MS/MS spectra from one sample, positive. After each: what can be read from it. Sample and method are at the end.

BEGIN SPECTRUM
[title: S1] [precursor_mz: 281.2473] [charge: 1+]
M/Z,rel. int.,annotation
79.0549,18,C6H7+
81.0706,100,C6H9+
83.0862,45,C6H11+
85.1019,9,C6H13+
91.0550,15,C7H7+
93.0704,13,C7H9+
95.0861,70,C7H11+
97.1018,47,C7H13+
105.0706,11,C8H9+
107.0861,23,C8H11+
109.1017,49,C8H13+
111.1173,14,C8H15+
119.0861,17,C9H11+
121.1016,19,C9H13+
123.1171,33,C9H15+
133.1015,19,C10H13+
141.1275,33,C9H17O+
147.1165,16,C11H15+
161.1329,17,
175.1484,9,
245.2263,18,C18H29+ (loss of 2 H2O)
263.2378,9,C18H31O+ (loss of H2O)
END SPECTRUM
Composition C18H33O2+; not identified further. Likely class: Fatty Acyls. (p = 1.00). Elutes at 10.1 min.

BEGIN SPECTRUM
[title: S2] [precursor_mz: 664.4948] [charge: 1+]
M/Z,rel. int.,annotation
81.0705,14,C6H9+
83.0862,8,C6H11+
85.1018,6,C6H13+
95.0861,20,C7H11+
97.1018,6,C7H13+
109.1016,14,C8H13+
111.1172,6,C8H15+
123.1172,7,C9H15+
137.1325,5,C10H17+
268.2632,5,
299.2585,4,
523.4724,100,C33H63O4+
END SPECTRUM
[M+H]+ of PE 30:0, C35H70NO8P (rule-based lipid annotation). Elutes at 10.1 min.

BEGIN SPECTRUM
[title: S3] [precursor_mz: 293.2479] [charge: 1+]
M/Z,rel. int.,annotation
81.0706,91,C6H9+
93.0705,17,C7H9+
95.0498,20,C6H7O+
95.0862,100,C7H11+
107.0860,15,C8H11+
109.1017,42,C8H13+
121.1015,15,C9H13+
123.1172,23,C9H15+
131.0860,13,C10H11+
135.1172,16,C10H15+
137.1327,13,C10H17+
145.1015,12,C11H13+
151.1120,47,C10H15O+
159.1173,11,C12H15+
163.1120,16,C11H15O+
173.1328,14,
177.1274,14,C12H17O+
223.1333,10,
243.2105,11,
261.2215,10,C18H29O+ (loss of CH4O)
275.2012,16,
293.2471,18,precursor
END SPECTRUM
Ion C19H33O2+, likely [M+H]+ of C19H32O2; structure open. Likely class: Fatty Acyls. (p = 0.93). Elutes at 10.1 min.

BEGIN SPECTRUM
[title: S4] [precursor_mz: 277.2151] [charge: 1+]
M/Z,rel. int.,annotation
79.0551,25,C6H7+
81.0706,32,C6H9+
83.0865,11,C6H11+
91.0550,18,C7H7+
93.0705,47,C7H9+
95.0862,20,C7H11+
105.0708,16,C8H9+
107.0860,32,C8H11+
109.1020,11,C8H13+
119.0861,17,C9H11+
121.1016,32,C9H13+
133.1012,17,C10H13+
135.1172,33,C10H15+
145.1016,10,C11H13+
147.1175,17,C11H15+
149.1325,27,C11H17+
161.1335,10,C12H17+
163.1123,11,C11H15O+
163.1488,14,C12H19+
259.1164,11,
259.2071,13,C18H27O+ (loss of H2O)
277.2164,100,precursor
END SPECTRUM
Composition C18H29O2+; not identified further. (p = 1.00). Elutes at 10.1 min.

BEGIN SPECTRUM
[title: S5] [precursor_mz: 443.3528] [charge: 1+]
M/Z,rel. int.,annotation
81.0707,19,C6H9+
95.0861,21,C7H11+
107.0857,10,C8H11+
109.1018,25,C8H13+
121.1015,8,C9H13+
123.1171,10,C9H15+
133.1019,10,C10H13+
135.1171,15,C10H15+
137.1329,8,C10H17+
147.1170,8,C11H15+
149.0965,18,C10H13O+
149.1330,7,C11H17+
161.0965,11,C11H13O+
161.1329,9,C12H17+
163.1482,9,C12H19+
165.0913,53,C10H13O2+
175.1115,7,C12H15O+
179.0703,10,C10H11O3+
189.1278,6,C13H17O+
289.2532,8,C20H33O+
425.3409,35,
443.3555,100,precursor
END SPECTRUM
Composition C29H47O3+; not identified further. (p = 0.99). Elutes at 10.1 min.

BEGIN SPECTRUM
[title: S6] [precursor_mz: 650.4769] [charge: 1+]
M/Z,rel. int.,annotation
81.0705,20,C6H9+
83.0864,10,C6H11+
85.1020,10,C6H13+
86.0971,4,
93.0709,4,
95.0862,22,C7H11+
97.1022,11,C7H13+
107.0863,5,C8H11+
109.1014,13,C8H13+
111.1176,4,C8H15+
123.1177,8,C9H15+
125.0007,4,
155.1073,3,
184.0737,64,C5H15NO4P+
211.2062,4,
268.2628,3,
293.2127,7,C18H29O3+
426.2647,3,
509.4568,100,C32H61O4+
614.4131,3,
632.4430,8,
650.4681,47,
END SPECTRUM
Composition C34H69NO8P+; not identified further. Likely class: Glycerophospholipids. (p = 1.00). Elutes at 10.1 min.

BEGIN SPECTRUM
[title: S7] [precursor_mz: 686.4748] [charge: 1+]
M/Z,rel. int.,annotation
81.0705,22,C6H9+
83.0863,10,C6H11+
93.0706,7,C7H9+
95.0862,25,C7H11+
97.1022,11,C7H13+
99.0814,9,C6H11O+
109.1022,13,C8H13+
120.9665,79,
121.1022,8,C9H13+
123.1171,6,C9H15+
125.0972,8,C8H13O+
151.1129,9,C10H15O+
161.1330,7,C12H17+
164.0085,100,C2H8NNaO4P+
173.1175,6,C9H17O3+
277.2180,9,C18H29O2+
293.2127,15,C18H29O3+
295.2275,7,C18H31O3+
401.2076,8,C18H35NaO6P+
523.4734,28,
545.4526,36,
643.4329,15,C33H65NaO8P+ (loss of C2H5N)
END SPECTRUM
[M+Na]+ of PE 30:0, C35H70NO8P. Another ion of the same compound would help confirm this. (p = 0.92). Elutes at 10.2 min.

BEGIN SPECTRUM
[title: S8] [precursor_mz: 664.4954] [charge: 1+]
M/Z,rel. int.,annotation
81.0706,15,C6H9+
83.0862,8,C6H11+
85.1019,7,C6H13+
95.0861,19,C7H11+
97.1017,7,C7H13+
109.1017,11,C8H13+
111.1173,6,C8H15+
123.1172,7,C9H15+
137.1329,4,
268.2635,5,C17H34NO+
299.2583,3,
523.4726,100,C33H63O4+
END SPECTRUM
PE 30:0, C35H70NO8P, [M+H]+; phosphatidylethanolamine by its class-specific fragments. Elutes at 10.2 min.

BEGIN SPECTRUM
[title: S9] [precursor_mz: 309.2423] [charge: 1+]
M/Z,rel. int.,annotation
79.0549,15,C6H7+
81.0706,27,C6H9+
83.0862,8,C6H11+
91.0548,13,C7H7+
93.0705,35,C7H9+
95.0861,22,C7H11+
99.0810,44,C6H11O+
105.0704,12,C8H9+
107.0860,24,C8H11+
109.1017,12,C8H13+
119.0858,11,C9H11+
121.1016,28,C9H13+
133.1014,13,C10H13+
135.1171,35,C10H15+
147.1168,9,C11H15+
149.1327,13,C11H17+
151.1119,25,C10H15O+
161.1326,16,C12H17+
163.1122,9,C11H15O+
179.1432,100,C12H19O+
259.2062,8,C18H27O+ (loss of CH6O2)
277.2163,53,C18H29O2+ (loss of CH4O)
END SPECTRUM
Composition C19H33O3+; not identified further. Likely class: Fatty Acyls. (p = 1.00). Elutes at 10.2 min.

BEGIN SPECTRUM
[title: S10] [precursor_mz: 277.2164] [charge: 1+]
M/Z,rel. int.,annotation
79.0549,23,C6H7+
81.0706,30,C6H9+
83.0862,9,C6H11+
91.0549,15,C7H7+
93.0705,50,C7H9+
95.0861,21,C7H11+
99.0812,9,C6H11O+
105.0704,16,C8H9+
107.0860,33,C8H11+
109.1018,10,C8H13+
119.0861,13,C9H11+
121.1015,29,C9H13+
133.1014,12,C10H13+
135.1171,42,C10H15+
145.1018,8,C11H13+
147.1173,15,C11H15+
149.1327,23,C11H17+
161.1330,13,C12H17+
163.1479,11,C12H19+
179.1430,17,C12H19O+ (loss of C6H10O)
259.2068,9,C18H27O+ (loss of H2O)
277.2168,100,precursor
END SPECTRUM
Composition C18H29O2+; not identified further. (p = 1.00). Elutes at 10.2 min.

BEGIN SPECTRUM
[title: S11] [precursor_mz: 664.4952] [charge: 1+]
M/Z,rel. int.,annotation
81.0706,14,C6H9+
83.0862,9,C6H11+
85.1019,7,C6H13+
95.0861,20,C7H11+
97.1018,7,C7H13+
109.1017,11,C8H13+
111.1173,5,C8H15+
123.1172,6,C9H15+
137.1328,4,C10H17+
268.2640,6,C17H34NO+
299.2580,4,
523.4727,100,C33H63O4+
END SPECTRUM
Fragments are those of a phosphatidylethanolamine. Mass fits PE 30:0, C35H70NO8P, as [M+H]+. Elutes at 10.3 min.

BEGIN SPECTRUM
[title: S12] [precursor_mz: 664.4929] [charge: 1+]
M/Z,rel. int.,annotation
81.0706,15,C6H9+
83.0862,8,C6H11+
85.1018,7,C6H13+
95.0861,21,C7H11+
97.1017,7,C7H13+
109.1017,12,C8H13+
111.1173,5,C8H15+
123.1172,7,C9H15+
137.1326,4,
268.2636,6,C17H34NO+
299.2581,4,
523.4726,100,C33H63O4+
END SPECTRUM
PE 30:0, C35H70NO8P, [M+H]+; phosphatidylethanolamine by its class-specific fragments. Elutes at 10.3 min.

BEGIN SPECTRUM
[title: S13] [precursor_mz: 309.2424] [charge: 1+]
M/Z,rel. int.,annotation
79.0549,17,C6H7+
81.0341,12,C5H5O+
81.0705,20,C6H9+
91.0548,10,C7H7+
93.0704,29,C7H9+
95.0497,24,C6H7O+
95.0861,14,C7H11+
97.1017,11,C7H13+
105.0704,15,C8H9+
107.0860,24,C8H11+
109.1016,12,C8H13+
121.1015,11,C9H13+
125.0963,20,C8H13O+
133.1014,15,C10H13+
135.1170,13,C10H15+
147.1170,13,C11H15+
149.1326,12,C11H17+
151.1119,37,C10H15O+
161.1326,20,C12H17+
203.1277,11,
241.1950,10,C18H25+ (loss of CH8O3)
277.2163,100,C18H29O2+ (loss of CH4O)
END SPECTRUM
Composition C19H33O3+; not identified further. (p = 1.00). Elutes at 10.3 min.

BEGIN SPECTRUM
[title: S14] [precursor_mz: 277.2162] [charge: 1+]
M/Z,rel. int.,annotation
79.0549,22,C6H7+
81.0705,27,C6H9+
91.0548,11,C7H7+
93.0705,36,C7H9+
95.0498,12,C6H7O+
95.0860,17,C7H11+
105.0703,16,C8H9+
107.0860,30,C8H11+
109.1018,10,C8H13+
119.0859,15,C9H11+
121.1015,24,C9H13+
133.1017,17,C10H13+
135.1169,22,C10H15+
147.1169,9,C11H15+
149.1333,15,C11H17+
151.1121,10,C10H15O+
161.1327,15,C12H17+
163.1483,8,C12H19+
207.1379,9,C13H19O2+ (loss of C5H10)
241.1948,8,
259.2060,10,C18H27O+ (loss of H2O)
277.2162,100,precursor
END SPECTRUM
Composition C18H29O2+; not identified further. (p = 1.00). Elutes at 10.3 min.

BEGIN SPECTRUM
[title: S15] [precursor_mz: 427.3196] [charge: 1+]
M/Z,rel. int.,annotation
81.0706,8,C6H9+
93.0704,4,C7H9+
95.0861,11,C7H11+
97.0653,4,C6H9O+
107.0861,5,C8H11+
109.1016,7,C8H13+
121.1015,7,C9H13+
123.1172,4,C9H15+
135.1170,17,C10H15+
149.0965,4,C10H13O+
149.1327,6,C11H17+
161.0962,9,C11H13O+
161.1324,4,
163.1480,4,C12H19+
165.0911,13,C10H13O2+
173.0963,7,
175.1119,8,C12H15O+
269.1903,4,
291.2319,23,C19H31O2+
381.3154,19,
409.3102,10,C28H41O2+ (loss of H2O)
427.3206,100,precursor
END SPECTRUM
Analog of Cholest-4,6-Dien-3-One (CC(C)CCCC(C)C1CCC2C3C=CC4=CC(=O)CCC4(C)C3CCC12C); mass difference +43.9898, +CO2. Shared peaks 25, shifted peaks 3. Ion C28H43O3+, neutral C28H42O3. Treat the relationship as a lead only. Elutes at 10.4 min.

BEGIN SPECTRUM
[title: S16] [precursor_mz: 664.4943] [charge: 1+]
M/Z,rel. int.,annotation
81.0706,14,C6H9+
83.0863,8,C6H11+
85.1019,7,C6H13+
95.0861,20,C7H11+
97.1018,7,C7H13+
109.1017,12,C8H13+
111.1174,6,C8H15+
123.1172,7,C9H15+
137.1329,4,C10H17+
268.2641,5,C17H34NO+
299.2586,3,
523.4727,100,C33H63O4+
END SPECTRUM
[M+H]+ of PE 30:0, C35H70NO8P (rule-based lipid annotation). Only the total of carbons and double bonds is known. Elutes at 10.4 min.

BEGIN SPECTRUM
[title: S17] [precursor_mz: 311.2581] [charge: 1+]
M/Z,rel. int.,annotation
79.0549,30,
81.0705,87,C6H9+
83.0862,57,C6H11+
93.0705,55,C7H9+
95.0861,86,C7H11+
97.1017,26,C7H13+
99.0810,16,C6H11O+
107.0860,59,C8H11+
109.1016,54,C8H13+
121.1015,100,C9H13+
123.1171,27,C9H15+
135.1170,89,C10H15+
137.1326,25,C10H17+
149.1326,35,C11H17+
151.1482,18,
153.1275,39,C10H17O+
163.1482,16,C12H19+
167.1432,24,C11H19O+
233.2265,94,
243.2108,37,
261.2214,46,C18H29O+ (loss of CH6O2)
279.2319,81,C18H31O2+ (loss of CH4O)
END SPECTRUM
Level 3: related to FA 16:1 methyl ester, with +C2H2O (+42.0106 Da). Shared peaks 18, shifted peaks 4. Formula C19H34O3, [M+H]+. The scaffold is a hypothesis. Elutes at 10.5 min.

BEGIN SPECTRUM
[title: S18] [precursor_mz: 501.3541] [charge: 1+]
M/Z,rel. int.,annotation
81.0709,2,C6H9+
83.0864,1,C6H11+
93.0706,1,C7H9+
95.0864,1,C7H11+
97.1018,1,C7H13+
105.0707,1,
107.0863,1,C8H11+
109.1019,1,C8H13+
125.0967,1,C8H13O+
133.1017,1,C10H13+
139.1128,1,C9H15O+
165.0914,1,
175.0737,1,
201.0526,1,
203.0692,1,C10H12NaO3+
219.0638,2,C10H12NaO4+
321.2770,12,C19H38NaO2+
366.1678,1,
441.3330,1,
483.3453,15,C29H48NaO4+ (loss of H2O)
486.3293,2,
501.3575,100,precursor
END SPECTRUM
Ion C29H50NaO5+, likely [M+Na]+ of C29H50O5; structure open. (p = 0.82). Elutes at 10.5 min.

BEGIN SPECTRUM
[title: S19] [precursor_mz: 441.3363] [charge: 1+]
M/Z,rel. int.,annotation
81.0706,10,C6H9+
93.0705,6,C7H9+
95.0861,12,C7H11+
97.0654,6,C6H9O+
107.0861,8,C8H11+
109.1017,10,C8H13+
119.0859,4,C9H11+
121.1014,7,C9H13+
123.1172,6,C9H15+
135.1171,22,C10H15+
149.1327,9,C11H17+
161.0962,11,C11H13O+
161.1325,4,
163.1119,4,C11H15O+
163.1482,4,C12H19+
173.0963,7,
175.1119,9,C12H15O+
269.1907,4,
305.2477,23,C20H33O2+
395.3313,19,
423.3256,13,C29H43O2+ (loss of H2O)
441.3372,100,precursor
END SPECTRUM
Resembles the [M+H]+ spectrum of Cholest-4,6-Dien-3-One (CC(C)CCCC(C)C1CCC2C3C=CC4=CC(=O)CCC4(C)C3CCC12C, m/z 383.3308); the precursor differs by +C2H2O2. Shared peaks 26, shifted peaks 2. Likely C29H44O3, observed as [M+H]+. Treat the relationship as a lead only. Elutes at 10.5 min.

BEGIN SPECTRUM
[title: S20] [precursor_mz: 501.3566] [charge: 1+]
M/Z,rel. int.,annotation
81.0706,3,C6H9+
83.0862,1,C6H11+
95.0861,3,C7H11+
97.1017,2,C7H13+
99.0811,1,C6H11O+
107.0863,1,C8H11+
109.1019,2,C8H13+
121.1016,2,C9H13+
133.1016,1,C10H13+
173.0579,2,C9H10NaO2+
203.0672,2,
219.0634,4,C10H12NaO4+
321.2767,11,C19H38NaO2+
373.2401,1,
375.2248,1,
402.3093,2,
420.3185,2,
434.3334,3,
452.3448,3,
483.3447,14,C29H48NaO4+ (loss of H2O)
486.3298,3,
501.3590,100,precursor
END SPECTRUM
Ion C29H50NaO5+, likely [M+Na]+ of C29H50O5; structure open. (p = 0.93). Elutes at 10.5 min.
Chance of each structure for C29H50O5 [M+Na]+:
- CC1=C(C)C2(OO)OC(C)(CCCC(C)CCCC(C)CCCC(C)C)CCC23OC3(C)C1=O 9%
- CC1=C2CCC(C)(CCCC(C)CCCC(C)CCCC(C)C)OC2(OO)C2(C)OC2(C)C1=O 8%
- CC1=C(CCC(C)(O)CCCC(C)CCCC(C)CCCC(C)C)C(=O)C(CO)=C(CO)C1=O 5%
- CC1=C(C)C(=O)C2(CCC(C)(CCCC(C)CCCC(C)CCCC(C)CO)O2)C(C)(O)C1=O (in silico) 4%
- not listed 74%

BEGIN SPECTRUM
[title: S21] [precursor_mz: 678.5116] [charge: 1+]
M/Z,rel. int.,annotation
81.0706,16,C6H9+
83.0863,12,C6H11+
85.1018,8,C6H13+
95.0861,25,C7H11+
97.1016,10,C7H13+
109.1017,15,C8H13+
111.1175,4,C8H15+
123.1170,6,C9H15+
137.1329,4,
184.0732,11,C5H15NO4P+
268.2636,5,C17H34NO+
537.4885,100,C34H65O4+
660.4432,3,
END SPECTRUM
Composition C36H73NO8P+; not identified further. (p = 1.00). Elutes at 10.5 min.

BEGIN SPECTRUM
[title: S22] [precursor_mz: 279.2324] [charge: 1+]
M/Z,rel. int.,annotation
79.0550,9,C6H7+
81.0706,100,C6H9+
83.0863,9,C6H11+
93.0706,11,C7H9+
95.0862,97,C7H11+
107.0861,15,C8H11+
109.1017,48,C8H13+
121.1015,19,C9H13+
123.1172,27,C9H15+
131.0861,9,C10H11+
135.1171,18,C10H15+
137.1327,20,C10H17+
149.0239,7,
149.0966,7,C10H13O+
149.1330,8,C11H17+
151.1490,7,C11H19+
169.1225,17,
173.1331,11,
219.0572,11,
243.2121,7,C18H27+ (loss of 2 H2O)
261.2212,12,C18H29O+ (loss of H2O)
279.2321,55,precursor
END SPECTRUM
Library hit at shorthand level: FA 18:3 | C18H30O2 | [M+H]+. Double-bond position and branching are not determined. (fatty acid). Elutes at 10.5 min.

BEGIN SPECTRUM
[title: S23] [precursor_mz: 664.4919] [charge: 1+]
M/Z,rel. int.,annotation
81.0706,16,C6H9+
83.0863,10,C6H11+
85.1019,6,C6H13+
95.0861,20,C7H11+
97.1017,7,C7H13+
109.1016,11,C8H13+
111.1173,6,C8H15+
123.1171,7,C9H15+
137.1329,4,C10H17+
268.2628,4,
299.2591,3,
523.4726,100,C33H63O4+
664.4822,13,
END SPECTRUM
phosphatidylethanolamine; PE 30:0; C35H70NO8P; [M+H]+. Elutes at 10.6 min.

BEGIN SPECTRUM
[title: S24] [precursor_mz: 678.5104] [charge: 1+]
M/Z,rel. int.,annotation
79.0549,4,
81.0706,19,C6H9+
83.0862,12,C6H11+
85.1018,10,C6H13+
95.0861,31,C7H11+
97.1016,10,C7H13+
109.1018,15,C8H13+
111.1173,7,C8H15+
123.1171,8,C9H15+
125.0964,4,
137.1330,5,C10H17+
147.1169,3,
184.0734,8,C5H15NO4P+
268.2638,4,C17H34NO+
537.4885,100,C34H65O4+
660.4446,8,
END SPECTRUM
Composition C36H73NO8P+; not identified further. Likely class: Glycerophospholipids. (p = 1.00). Elutes at 10.6 min.

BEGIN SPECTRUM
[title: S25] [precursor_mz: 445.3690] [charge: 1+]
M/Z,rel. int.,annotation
81.0706,7,C6H9+
83.0863,10,C6H11+
95.0862,7,C7H11+
97.1018,7,C7H13+
109.1016,6,C8H13+
111.1173,4,C8H15+
137.0966,3,
149.0963,8,C10H13O+
163.1119,6,C11H15O+
165.0913,100,C10H13O2+
175.1122,4,C12H15O+
177.0910,6,C11H13O2+
191.1069,11,C12H15O2+
203.1069,6,C13H15O2+
203.1430,3,
205.1226,13,C13H17O2+
219.1381,4,C14H19O2+
231.1380,5,C15H19O2+
427.3574,17,C29H47O2+ (loss of H2O)
END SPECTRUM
Composition C29H49O3+; not identified further. Likely class: Prenol lipids. (p = 1.00). Elutes at 10.7 min.

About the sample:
Species: Mus musculus
Mass spectrometer: Q Exactive
Study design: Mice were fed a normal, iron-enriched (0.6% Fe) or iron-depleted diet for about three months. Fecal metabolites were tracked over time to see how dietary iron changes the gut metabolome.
Time: day 75
Extract: methanol-water (4:1)
Health: healthy
Treatment: iron-enriched diet (0.6% Fe)
Method: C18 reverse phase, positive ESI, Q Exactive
Material: feces
Data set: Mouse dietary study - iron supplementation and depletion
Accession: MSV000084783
